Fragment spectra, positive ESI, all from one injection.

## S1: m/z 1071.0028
strong (>30%): 657.581 [C43H77O4+] 659.596 [C43H79O4+] 685.612 [C45H81O4+] 687.628 [C45H83O4+] 715.659 [C47H87O4+] 717.674 [C47H89O4+] 771.721 [C51H95O4+]
medium (5-30%): 81.070 [C6H9+] 95.086 [C7H11+] 689.643 [C45H85O4+]
Annotation: Likely formula C69H128O6 ([M+NH4]+, ion C69H132NO6+). Class: Glycerolipids. (p = 0.96). RT = 18.9 min Collision energy 25.

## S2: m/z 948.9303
strong (>30%): 85.102 [C6H13+] 563.541 [C37H71O3+] 649.650 [C43H85O3+] 675.664 [C45H87O3+]
medium (5-30%): 83.086 [C6H11+] 97.101 [C7H13+] 537.525 [C35H69O3+] 663.626 677.682 [C45H89O3+] 689.641
Annotation: Best ion formula, uncertain: C61H122NO5+. RT = 18.9 min Collision energy 25.

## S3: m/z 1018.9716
strong (>30%): 605.549 [C39H73O4+] 633.580 [C41H77O4+] 717.674 [C47H89O4+] 719.689 745.704
medium (5-30%): 95.086 [C7H11+] 97.101 [C7H13+] 577.518 [C37H69O4+] 689.642 691.659 [C45H87O4+]
Annotation: Lipid: TG 62:1 (C65H124O6, [M+NH4]+). RT = 18.9 min Collision energy 25.

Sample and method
Species: Homo sapiens
Instrument: ABI Sciex 6600 TripleTOF
Genotype: circLARP2 knockout
Material: Cultured cells
Strain: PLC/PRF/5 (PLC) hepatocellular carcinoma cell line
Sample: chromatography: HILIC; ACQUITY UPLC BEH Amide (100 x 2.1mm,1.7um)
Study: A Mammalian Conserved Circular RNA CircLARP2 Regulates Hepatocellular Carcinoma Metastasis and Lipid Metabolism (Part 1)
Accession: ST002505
